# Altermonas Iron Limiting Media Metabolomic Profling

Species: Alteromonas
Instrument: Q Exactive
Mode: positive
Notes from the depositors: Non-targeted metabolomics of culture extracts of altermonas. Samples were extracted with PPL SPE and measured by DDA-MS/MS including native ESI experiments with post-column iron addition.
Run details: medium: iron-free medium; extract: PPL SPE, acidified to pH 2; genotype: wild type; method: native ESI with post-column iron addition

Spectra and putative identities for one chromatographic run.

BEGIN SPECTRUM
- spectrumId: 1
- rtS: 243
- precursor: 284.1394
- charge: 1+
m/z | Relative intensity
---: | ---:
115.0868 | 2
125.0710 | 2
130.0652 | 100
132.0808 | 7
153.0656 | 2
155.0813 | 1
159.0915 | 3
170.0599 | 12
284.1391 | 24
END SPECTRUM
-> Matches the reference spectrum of cyclo(L-Trp-L-Pro). Formula C16H17N3O2, ion [M+H]+, structure O=C1NC(Cc2c[nH]c3ccccc23)C(=O)N2CCCC12. Class: Organic acids and derivatives / Carboxylic acids and derivatives.
Annotated peaks: 284.1391 = C16H18N3O2+ precursor; 170.0599 = C11H8NO+ loss of C5H10N2O; 159.0915 = C10H11N2+ tryptophan immonium; 155.0813 = C7H11N2O2+ loss of C9H7N; 153.0656 = C7H9N2O2+ loss of C9H9N; 132.0808 = C9H10N+ loss of C7H8N2O2; 130.0652 = C9H8N+ indolylmethyl (quinolinium); 125.0710 = C6H9N2O+ loss of C10H9NO; 115.0868 = C5H11N2O+ loss of C11H7NO

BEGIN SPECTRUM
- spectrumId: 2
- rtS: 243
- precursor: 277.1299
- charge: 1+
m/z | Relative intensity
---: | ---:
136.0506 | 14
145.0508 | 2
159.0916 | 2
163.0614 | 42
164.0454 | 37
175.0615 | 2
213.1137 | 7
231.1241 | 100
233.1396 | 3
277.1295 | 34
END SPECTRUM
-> Composition C13H17N4O3+; not identified further. Likely class: Carboxylic acids and derivatives. Confidence 0.95.
Annotated peaks: 277.1295 = C13H17N4O3+ precursor; 231.1241 = C12H15N4O+ loss of CH2O2; 213.1137 = C12H13N4+ loss of CH2O2 + H2O; 164.0454 = C7H6N3O2+ loss of C6H11NO; 163.0614 = C7H7N4O+ loss of C6H10O2; 136.0506 = C6H6N3O+ loss of C7H11NO2

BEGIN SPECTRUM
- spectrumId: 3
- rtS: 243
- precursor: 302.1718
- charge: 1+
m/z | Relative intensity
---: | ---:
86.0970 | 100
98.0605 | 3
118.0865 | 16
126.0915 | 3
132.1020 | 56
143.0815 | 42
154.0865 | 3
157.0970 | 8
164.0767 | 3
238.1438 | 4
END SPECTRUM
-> C13H24N3O5+; most likely C13H23N3O5 as [M+H]+. No structure assigned. Likely class: Carboxylic acids and derivatives. Confidence 0.98.
Annotated peaks: 157.0970 = C7H13N2O2+ loss of C6H11NO3; 143.0815 = C6H11N2O2+ loss of C7H13NO3; 132.1020 = C6H14NO2+ loss of C7H10N2O3; 118.0865 = C5H12NO2+ loss of C8H12N2O3; 86.0970 = C5H12N+

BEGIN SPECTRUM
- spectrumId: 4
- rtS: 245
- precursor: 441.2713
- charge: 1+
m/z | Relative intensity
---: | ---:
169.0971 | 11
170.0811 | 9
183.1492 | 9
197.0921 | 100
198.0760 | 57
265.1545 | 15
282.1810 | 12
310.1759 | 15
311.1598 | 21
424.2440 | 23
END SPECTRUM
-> C21H37N4O6+; most likely C21H36N4O6 as [M+H]+. No structure assigned. Likely class: Carboxylic acids and derivatives. Confidence 0.94.
Annotated peaks: 424.2440 = C21H34N3O6+ loss of NH3; 311.1598 = C15H23N2O5+ loss of C6H14N2O; 310.1759 = C15H24N3O4+ loss of C6H13NO2; 282.1810 = C14H24N3O3+ loss of C7H13NO3; 265.1545 = C14H21N2O3+ loss of C7H16N2O3; 198.0760 = C9H12NO4+; 197.0921 = C9H13N2O3+; 183.1492 = C10H19N2O+; 170.0811 = C8H12NO3+; 169.0971 = C8H13N2O2+

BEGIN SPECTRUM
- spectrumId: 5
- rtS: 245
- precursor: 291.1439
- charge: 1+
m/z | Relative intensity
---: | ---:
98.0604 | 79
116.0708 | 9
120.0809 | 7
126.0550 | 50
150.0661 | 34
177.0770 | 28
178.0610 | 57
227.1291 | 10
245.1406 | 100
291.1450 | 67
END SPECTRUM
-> C14H19N4O3+; most likely C14H18N4O3 as [M+H]+. No structure assigned. Likely class: Carboxylic acids and derivatives. Confidence 0.97.
Annotated peaks: 291.1450 = C14H19N4O3+ precursor; 245.1406 = C13H17N4O+ loss of CH2O2; 227.1291 = C13H15N4+ loss of CH2O2 + H2O; 178.0610 = C8H8N3O2+ loss of C6H11NO; 177.0770 = C8H9N4O+ loss of C6H10O2; 150.0661 = C7H8N3O+ loss of C7H11NO2; 126.0550 = C6H8NO2+ loss of C8H11N3O; 120.0809 = C8H10N+ loss of C6H9N3O3; 116.0708 = C5H10NO2+ loss of C9H9N3O; 98.0604 = C5H8NO+ loss of C9H11N3O2

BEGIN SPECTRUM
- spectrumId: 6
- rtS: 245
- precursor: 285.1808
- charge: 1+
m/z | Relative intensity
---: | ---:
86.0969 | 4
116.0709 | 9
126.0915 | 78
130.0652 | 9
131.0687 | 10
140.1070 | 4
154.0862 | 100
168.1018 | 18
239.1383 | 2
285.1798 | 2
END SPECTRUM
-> Composition C14H25N2O4+; not identified further. Likely class: Carboxylic acids and derivatives. Confidence 0.99.
Annotated peaks: 285.1798 = C14H25N2O4+ precursor; 168.1018 = C9H14NO2+ loss of C5H11NO2; 154.0862 = C8H12NO2+ loss of C6H13NO2; 130.0652 = C9H8N+ loss of C5H17NO4; 126.0915 = C7H12NO+ loss of C7H13NO3; 116.0709 = C5H10NO2+ loss of C9H15NO2

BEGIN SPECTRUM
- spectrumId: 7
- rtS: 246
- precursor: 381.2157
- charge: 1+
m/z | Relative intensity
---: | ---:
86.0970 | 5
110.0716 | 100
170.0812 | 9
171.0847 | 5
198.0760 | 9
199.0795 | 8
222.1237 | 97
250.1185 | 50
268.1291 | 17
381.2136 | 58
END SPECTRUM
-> C18H29N4O5+; most likely C18H28N4O5 as [M+H]+. No structure assigned. Likely class: Carboxylic acids and derivatives. Confidence 0.97.
Annotated peaks: 381.2136 = C18H29N4O5+ precursor; 268.1291 = C12H18N3O4+ loss of C6H11NO; 250.1185 = C12H16N3O3+ loss of C6H13NO2; 222.1237 = C11H16N3O2+ loss of C7H13NO3; 198.0760 = C9H12NO4+ loss of C9H17N3O; 170.0812 = C8H12NO3+; 110.0716 = C5H8N3+; 86.0970 = C5H12N+

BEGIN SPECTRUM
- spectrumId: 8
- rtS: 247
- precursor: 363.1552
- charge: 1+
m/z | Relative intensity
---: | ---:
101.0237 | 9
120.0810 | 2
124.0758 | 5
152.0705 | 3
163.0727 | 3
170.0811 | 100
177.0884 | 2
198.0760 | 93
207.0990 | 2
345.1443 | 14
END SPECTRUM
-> C18H23N2O6+; most likely C18H22N2O6 as [M+H]+. No structure assigned. Likely class: Carboxylic acids and derivatives. Confidence 1.00.
Ranked candidates for C18H22N2O6 [M+H]+: O=C(O)CCC(=O)N1CCCC1C(=O)NC(Cc1ccccc1)C(=O)O (in silico) (19%); not listed (81%)
Annotated peaks: 345.1443 = C18H21N2O5+ loss of H2O; 198.0760 = C9H12NO4+ loss of C9H11NO2; 170.0811 = C8H12NO3+ loss of C10H11NO3; 124.0758 = C7H10NO+; 101.0237 = C4H5O3+

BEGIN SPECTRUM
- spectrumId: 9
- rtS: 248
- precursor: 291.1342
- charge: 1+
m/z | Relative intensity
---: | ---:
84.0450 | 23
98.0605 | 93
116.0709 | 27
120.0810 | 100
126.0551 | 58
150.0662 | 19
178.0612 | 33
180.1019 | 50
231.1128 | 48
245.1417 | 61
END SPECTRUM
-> C15H19N2O4+; most likely C15H18N2O4 as [M+H]+. No structure assigned. Likely class: Carboxylic acids and derivatives. Confidence 0.90.
Ranked candidates for C15H18N2O4 [M+H]+: O=CN1CCCC1C(=O)NC(Cc1ccccc1)C(=O)O (in silico) (11%); O=C(CN1CCCC1=O)NC(Cc1ccccc1)C(=O)O (7%); not listed (82%)
Annotated peaks: 231.1128 = C13H15N2O2+ loss of C2H4O2; 180.1019 = C10H14NO2+ loss of C5H5NO2; 126.0551 = C6H8NO2+ loss of C9H11NO2; 120.0810 = C8H10N+ loss of C7H9NO4; 116.0709 = C5H10NO2+ loss of C10H9NO2; 98.0605 = C5H8NO+ loss of C10H11NO3; 84.0450 = C4H6NO+

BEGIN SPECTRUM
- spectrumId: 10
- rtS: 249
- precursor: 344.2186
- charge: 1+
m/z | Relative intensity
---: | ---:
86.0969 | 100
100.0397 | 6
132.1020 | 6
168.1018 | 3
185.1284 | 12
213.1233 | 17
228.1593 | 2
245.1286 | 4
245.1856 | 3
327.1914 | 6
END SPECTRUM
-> C16H30N3O5+; most likely C16H29N3O5 as [M+H]+. No structure assigned. Likely class: Carboxylic acids and derivatives. Confidence 0.86.
Annotated peaks: 327.1914 = C16H27N2O5+ loss of NH3; 213.1233 = C10H17N2O3+ loss of C6H13NO2; 185.1284 = C9H17N2O2+ loss of C7H13NO3; 132.1020 = C6H14NO2+; 100.0397 = C4H6NO2+; 86.0969 = C5H12N+

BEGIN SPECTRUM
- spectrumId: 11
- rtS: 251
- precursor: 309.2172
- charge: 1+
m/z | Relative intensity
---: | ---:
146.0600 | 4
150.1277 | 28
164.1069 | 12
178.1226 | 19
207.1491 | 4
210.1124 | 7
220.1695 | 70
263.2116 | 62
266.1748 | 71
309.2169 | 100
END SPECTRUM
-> C17H29N2O3+; most likely C17H28N2O3 as [M+H]+. No structure assigned. Likely class: Carboxylic acids and derivatives. Confidence 0.81.
Annotated peaks: 309.2169 = C17H29N2O3+ precursor; 266.1748 = C15H24NO3+ loss of C2H5N; 263.2116 = C16H27N2O+ loss of CH2O2; 220.1695 = C14H22NO+ loss of C3H7NO2; 210.1124 = C11H16NO3+ loss of C6H13N; 207.1491 = C12H19N2O+ loss of C5H10O2; 178.1226 = C11H16NO+ loss of C6H13NO2; 164.1069 = C10H14NO+ loss of C7H15NO2; 150.1277 = C10H16N+ loss of C7H13NO3; 146.0600 = C9H8NO+ loss of C8H21NO2

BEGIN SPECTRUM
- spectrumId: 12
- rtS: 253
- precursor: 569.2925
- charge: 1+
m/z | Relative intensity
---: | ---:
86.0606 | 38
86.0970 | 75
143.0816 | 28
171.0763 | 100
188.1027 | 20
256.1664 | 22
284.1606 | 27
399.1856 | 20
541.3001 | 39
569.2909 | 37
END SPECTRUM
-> C25H41N6O9+; most likely C25H40N6O9 as [M+H]+. No structure assigned. Confidence 0.99.
Annotated peaks: 569.2909 = C25H41N6O9+ precursor; 541.3001 = C24H41N6O8+ loss of CO; 284.1606 = C13H22N3O4+; 256.1664 = C12H22N3O3+; 188.1027 = C7H14N3O3+; 171.0763 = C7H11N2O3+; 143.0816 = C6H11N2O2+; 86.0970 = C5H12N+; 86.0606 = C4H8NO+

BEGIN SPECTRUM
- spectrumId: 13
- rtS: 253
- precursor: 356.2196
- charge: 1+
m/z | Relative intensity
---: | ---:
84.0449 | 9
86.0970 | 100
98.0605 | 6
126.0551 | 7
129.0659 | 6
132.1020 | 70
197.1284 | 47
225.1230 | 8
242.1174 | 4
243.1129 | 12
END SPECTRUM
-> Composition C17H30N3O5+; not identified further. Confidence 1.00.
Annotated peaks: 243.1129 = C14H15N2O2+ loss of C3H15NO3; 225.1230 = C11H17N2O3+ loss of C6H13NO2; 197.1284 = C10H17N2O2+ loss of C7H13NO3; 132.1020 = C6H14NO2+; 129.0659 = C5H9N2O2+; 126.0551 = C6H8NO2+; 98.0605 = C5H8NO+; 86.0970 = C5H12N+; 84.0449 = C4H6NO+

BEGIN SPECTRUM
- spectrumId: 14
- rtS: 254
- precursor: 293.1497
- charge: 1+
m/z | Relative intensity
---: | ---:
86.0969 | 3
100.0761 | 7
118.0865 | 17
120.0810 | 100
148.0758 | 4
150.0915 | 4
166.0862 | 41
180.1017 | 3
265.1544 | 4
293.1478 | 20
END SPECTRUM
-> C15H21N2O4+; most likely C15H20N2O4 as [M+H]+. No structure assigned. Likely class: Carboxylic acids and derivatives. Confidence 0.83.
Ranked candidates for C15H20N2O4 [M+H]+: CC(C)C(NC=O)C(=O)NC(Cc1ccccc1)C(=O)O (in silico) (13%); CC(C)C(NC=O)C(=O)OC(=O)C(N)Cc1ccccc1 (in silico) (3%); not listed (84%)
Annotated peaks: 293.1478 = C15H21N2O4+ precursor; 166.0862 = C9H12NO2+ loss of C6H9NO2; 148.0758 = C9H10NO+ loss of C6H11NO3; 120.0810 = C8H10N+ loss of C7H11NO4; 118.0865 = C5H12NO2+ loss of C10H9NO2; 100.0761 = C5H10NO+ loss of C10H11NO3

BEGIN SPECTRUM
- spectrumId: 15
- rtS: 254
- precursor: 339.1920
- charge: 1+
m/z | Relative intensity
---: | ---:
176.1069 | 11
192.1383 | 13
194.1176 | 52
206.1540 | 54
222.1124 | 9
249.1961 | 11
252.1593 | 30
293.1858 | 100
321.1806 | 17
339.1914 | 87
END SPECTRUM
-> C17H27N2O5+; most likely C17H26N2O5 as [M+H]+. No structure assigned. Likely class: Carboxylic acids and derivatives. Confidence 0.91.
Annotated peaks: 339.1914 = C17H27N2O5+ precursor; 321.1806 = C17H25N2O4+ loss of H2O; 293.1858 = C16H25N2O3+ loss of CH2O2; 252.1593 = C14H22NO3+ loss of C3H5NO2; 249.1961 = C15H25N2O+ loss of C2H2O4; 222.1124 = C12H16NO3+ loss of C5H11NO2; 206.1540 = C13H20NO+ loss of C4H7NO4; 194.1176 = C11H16NO2+ loss of C6H11NO3; 192.1383 = C12H18NO+ loss of C5H9NO4; 176.1069 = C11H14NO+ loss of C6H13NO4

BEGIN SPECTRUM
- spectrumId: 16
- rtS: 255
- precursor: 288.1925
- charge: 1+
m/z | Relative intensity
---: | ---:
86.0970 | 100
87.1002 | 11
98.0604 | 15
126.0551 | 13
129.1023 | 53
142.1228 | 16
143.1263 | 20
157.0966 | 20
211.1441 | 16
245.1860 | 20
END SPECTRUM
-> C13H26N3O4+; most likely C13H25N3O4 as [M+H]+. No structure assigned. Likely class: Carboxylic acids and derivatives. Confidence 0.93.
Ranked candidates for C13H25N3O4 [M+H]+: CCC(C)C(NC(=O)C(CC(C)C)NC(N)=O)C(=O)O (9%); CCC(C)C(NC(N)=O)C(=O)NC(CC(C)C)C(=O)O (4%); not listed (87%)
Annotated peaks: 245.1860 = C12H25N2O3+ loss of HNCO; 211.1441 = C11H19N2O2+ loss of C2H7NO2; 157.0966 = C7H13N2O2+ loss of C6H13NO2; 142.1228 = C8H16NO+ loss of C5H10N2O3; 129.1023 = C6H13N2O+ loss of C7H13NO3; 126.0551 = C6H8NO2+ loss of C7H18N2O2; 98.0604 = C5H8NO+ loss of C8H18N2O3; 86.0970 = C5H12N+

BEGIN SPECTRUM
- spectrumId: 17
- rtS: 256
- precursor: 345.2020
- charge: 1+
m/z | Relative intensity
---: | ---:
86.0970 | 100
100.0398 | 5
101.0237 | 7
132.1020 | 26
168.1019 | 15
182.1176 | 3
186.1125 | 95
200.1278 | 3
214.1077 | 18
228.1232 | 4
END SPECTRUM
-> C16H29N2O6+; most likely C16H28N2O6 as [M+H]+. No structure assigned. Likely class: Carboxylic acids and derivatives. Confidence 0.99.
Annotated peaks: 228.1232 = C11H18NO4+ loss of C5H11NO2; 214.1077 = C10H16NO4+ loss of C6H13NO2; 186.1125 = C9H16NO3+ loss of C7H13NO3; 168.1019 = C9H14NO2+ loss of C7H15NO4; 132.1020 = C6H14NO2+; 101.0237 = C4H5O3+; 100.0398 = C4H6NO2+; 86.0970 = C5H12N+

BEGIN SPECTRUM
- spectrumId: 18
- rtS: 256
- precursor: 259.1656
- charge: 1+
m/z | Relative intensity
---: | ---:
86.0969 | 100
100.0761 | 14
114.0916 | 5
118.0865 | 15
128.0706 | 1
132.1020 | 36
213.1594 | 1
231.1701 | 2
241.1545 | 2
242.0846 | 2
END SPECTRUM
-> C12H23N2O4+; most likely C12H22N2O4 as [M+H]+. No structure assigned. Likely class: Carboxylic acids and derivatives. Confidence 0.98.
Annotated peaks: 132.1020 = C6H14NO2+ loss of C6H9NO2; 118.0865 = C5H12NO2+ loss of C7H11NO2; 114.0916 = C6H12NO+ loss of C6H11NO3; 100.0761 = C5H10NO+ loss of C7H13NO3; 86.0969 = C5H12N+ loss of C7H11NO4

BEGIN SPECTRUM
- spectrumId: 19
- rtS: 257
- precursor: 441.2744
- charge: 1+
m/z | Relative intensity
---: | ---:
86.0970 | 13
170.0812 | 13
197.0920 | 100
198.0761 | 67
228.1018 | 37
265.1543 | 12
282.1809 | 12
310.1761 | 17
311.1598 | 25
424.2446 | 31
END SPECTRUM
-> Not annotated.

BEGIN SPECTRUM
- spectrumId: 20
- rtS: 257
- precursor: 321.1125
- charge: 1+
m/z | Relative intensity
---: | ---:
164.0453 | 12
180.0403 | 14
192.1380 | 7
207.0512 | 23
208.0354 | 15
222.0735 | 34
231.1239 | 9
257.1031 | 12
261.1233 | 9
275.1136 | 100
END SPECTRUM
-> Not annotated.

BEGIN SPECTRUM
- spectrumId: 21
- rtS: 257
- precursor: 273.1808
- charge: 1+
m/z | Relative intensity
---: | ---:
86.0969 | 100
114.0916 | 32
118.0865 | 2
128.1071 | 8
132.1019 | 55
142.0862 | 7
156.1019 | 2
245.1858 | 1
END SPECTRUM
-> C13H25N2O4+; most likely C13H24N2O4 as [M+H]+. No structure assigned. Likely class: Carboxylic acids and derivatives. Confidence 0.99.
Annotated peaks: 142.0862 = C7H12NO2+ loss of C6H13NO2; 132.1019 = C6H14NO2+ loss of C7H11NO2; 128.1071 = C7H14NO+ loss of C6H11NO3; 114.0916 = C6H12NO+ loss of C7H13NO3; 86.0969 = C5H12N+ loss of C8H13NO4

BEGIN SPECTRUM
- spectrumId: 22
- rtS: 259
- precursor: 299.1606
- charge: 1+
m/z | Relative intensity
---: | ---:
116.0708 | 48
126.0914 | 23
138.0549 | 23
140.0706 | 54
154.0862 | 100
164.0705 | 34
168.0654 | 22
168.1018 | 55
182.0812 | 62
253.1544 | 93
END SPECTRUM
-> C14H23N2O5+; most likely C14H22N2O5 as [M+H]+. No structure assigned. Confidence 0.92.
Annotated peaks: 253.1544 = C13H21N2O3+ loss of CH2O2; 182.0812 = C9H12NO3+ loss of C5H11NO2; 168.1018 = C9H14NO2+ loss of C5H9NO3; 168.0654 = C8H10NO3+ loss of C6H13NO2; 164.0705 = C9H10NO2+ loss of C5H13NO3; 154.0862 = C8H12NO2+ loss of C6H11NO3; 140.0706 = C7H10NO2+ loss of C7H13NO3; 138.0549 = C7H8NO2+ loss of C7H15NO3; 126.0914 = C7H12NO+ loss of C7H11NO4; 116.0708 = C5H10NO2+ loss of C9H13NO3

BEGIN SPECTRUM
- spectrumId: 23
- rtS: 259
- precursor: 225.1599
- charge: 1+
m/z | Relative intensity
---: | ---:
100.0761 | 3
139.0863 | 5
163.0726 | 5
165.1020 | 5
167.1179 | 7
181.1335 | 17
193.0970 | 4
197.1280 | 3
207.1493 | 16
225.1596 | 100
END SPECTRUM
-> Composition C12H21N2O2+; not identified further. Confidence 0.99.
Annotated peaks: 225.1596 = C12H21N2O2+ precursor; 207.1493 = C12H19N2O+ loss of H2O; 197.1280 = C10H17N2O2+ loss of C2H4; 181.1335 = C10H17N2O+ loss of C2H4O; 167.1179 = C9H15N2O+ loss of C3H6O; 165.1020 = C9H13N2O+ loss of C3H8O; 139.0863 = C7H11N2O+ loss of C5H10O; 100.0761 = C5H10NO+ loss of C7H11NO

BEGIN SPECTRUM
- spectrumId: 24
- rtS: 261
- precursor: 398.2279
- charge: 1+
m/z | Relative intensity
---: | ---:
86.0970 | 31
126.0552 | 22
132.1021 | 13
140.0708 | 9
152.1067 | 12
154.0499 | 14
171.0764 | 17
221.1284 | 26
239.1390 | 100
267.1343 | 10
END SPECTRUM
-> C19H32N3O6+; most likely C19H31N3O6 as [M+H]+. No structure assigned. Likely class: Carboxylic acids and derivatives. Confidence 0.94.
Annotated peaks: 267.1343 = C13H19N2O4+ loss of C6H13NO2; 239.1390 = C12H19N2O3+ loss of C7H13NO3; 221.1284 = C12H17N2O2+ loss of C7H15NO4; 171.0764 = C7H11N2O3+; 154.0499 = C7H8NO3+; 152.1067 = C9H14NO+; 140.0708 = C7H10NO2+; 132.1021 = C6H14NO2+; 126.0552 = C6H8NO2+; 86.0970 = C5H12N+

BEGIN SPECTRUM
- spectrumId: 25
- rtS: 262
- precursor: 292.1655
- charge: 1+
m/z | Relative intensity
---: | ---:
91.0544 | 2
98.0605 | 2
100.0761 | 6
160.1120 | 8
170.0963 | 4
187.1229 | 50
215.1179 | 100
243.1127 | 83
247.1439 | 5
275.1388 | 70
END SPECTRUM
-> Composition C15H22N3O3+; not identified further. Likely class: Carboxylic acids and derivatives. Confidence 0.93.
Annotated peaks: 275.1388 = C15H19N2O3+ loss of NH3; 247.1439 = C14H19N2O2+ loss of CH3NO; 243.1127 = C14H15N2O2+ loss of CH7NO; 215.1179 = C13H15N2O+ loss of C2H7NO2; 187.1229 = C12H15N2+ loss of C3H7NO3; 170.0963 = C12H12N+ loss of C3H10N2O3; 160.1120 = C11H14N+ loss of C4H8N2O3; 100.0761 = C5H10NO+ loss of C10H12N2O2

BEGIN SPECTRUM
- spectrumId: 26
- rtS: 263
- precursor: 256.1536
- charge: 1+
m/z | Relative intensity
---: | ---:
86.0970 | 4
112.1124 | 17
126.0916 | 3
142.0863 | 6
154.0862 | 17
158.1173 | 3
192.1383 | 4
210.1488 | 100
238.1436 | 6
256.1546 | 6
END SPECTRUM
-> C13H22NO4+; most likely C13H21NO4 as [M+H]+. No structure assigned. Likely class: Carboxylic acids and derivatives. Confidence 0.89.
Annotated peaks: 256.1546 = C13H22NO4+ precursor; 238.1436 = C13H20NO3+ loss of H2O; 210.1488 = C12H20NO2+ loss of CH2O2; 154.0862 = C8H12NO2+ loss of C5H10O2; 142.0863 = C7H12NO2+ loss of C6H10O2; 112.1124 = C7H14N+ loss of C6H8O4; 86.0970 = C5H12N+ loss of C8H10O4

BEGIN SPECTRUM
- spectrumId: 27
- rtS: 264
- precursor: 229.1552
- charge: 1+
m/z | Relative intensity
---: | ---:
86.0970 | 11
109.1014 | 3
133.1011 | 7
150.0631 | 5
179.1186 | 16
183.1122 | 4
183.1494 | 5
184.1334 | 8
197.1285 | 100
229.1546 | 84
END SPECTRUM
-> C11H21N2O3+; most likely C11H20N2O3 as [M+H]+. No structure assigned. Likely class: Fatty Acyls. Confidence 0.95.
Ranked candidates for C11H20N2O3 [M+H]+: Desthiobiotin methyl ester, COC(=O)CCCCCC1NC(=O)NC1C (46%); not listed (54%)
Annotated peaks: 229.1546 = C11H21N2O3+ precursor; 197.1285 = C10H17N2O2+ loss of CH4O; 184.1334 = C10H18NO2+ loss of CH3NO; 183.1494 = C10H19N2O+ loss of CH2O2; 179.1186 = C10H15N2O+ loss of CH6O2; 133.1011 = C10H13+ loss of CH8N2O3; 86.0970 = C5H12N+ loss of C6H9NO3

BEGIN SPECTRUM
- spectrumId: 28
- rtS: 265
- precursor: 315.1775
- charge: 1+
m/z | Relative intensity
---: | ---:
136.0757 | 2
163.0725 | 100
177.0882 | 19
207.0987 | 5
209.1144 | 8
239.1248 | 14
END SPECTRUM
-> Unassigned.

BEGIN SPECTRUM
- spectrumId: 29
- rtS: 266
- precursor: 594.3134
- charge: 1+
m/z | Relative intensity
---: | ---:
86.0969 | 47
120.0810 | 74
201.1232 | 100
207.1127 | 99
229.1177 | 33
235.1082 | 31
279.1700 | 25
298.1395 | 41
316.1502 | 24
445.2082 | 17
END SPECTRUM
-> C28H44N5O9+; most likely C28H43N5O9 as [M+H]+. No structure assigned. Likely class: Polypeptides. Confidence 0.96.
Annotated peaks: 445.2082 = C22H29N4O6+ loss of C6H15NO3; 316.1502 = C13H22N3O6+; 298.1395 = C13H20N3O5+; 279.1700 = C15H23N2O3+; 235.1082 = C12H15N2O3+; 229.1177 = C10H17N2O4+; 207.1127 = C11H15N2O2+; 201.1232 = C9H17N2O3+; 120.0810 = C8H10N+; 86.0969 = C5H12N+

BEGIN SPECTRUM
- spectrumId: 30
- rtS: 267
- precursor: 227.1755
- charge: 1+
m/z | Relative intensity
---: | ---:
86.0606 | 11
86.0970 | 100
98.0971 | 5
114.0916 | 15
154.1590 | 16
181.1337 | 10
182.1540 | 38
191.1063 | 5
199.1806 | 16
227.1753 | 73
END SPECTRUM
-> Composition C12H23N2O2+; not identified further. Likely class: Carboxylic acids and derivatives. Confidence 1.00.
Annotated peaks: 227.1753 = C12H23N2O2+ precursor; 199.1806 = C11H23N2O+ loss of CO; 182.1540 = C11H20NO+ loss of CH3NO; 181.1337 = C10H17N2O+ loss of C2H6O; 154.1590 = C10H20N+ loss of C2H3NO2; 114.0916 = C6H12NO+ loss of C6H11NO; 98.0971 = C6H12N+ loss of C6H11NO2; 86.0970 = C5H12N+ loss of C7H11NO2; 86.0606 = C4H8NO+ loss of C8H15NO
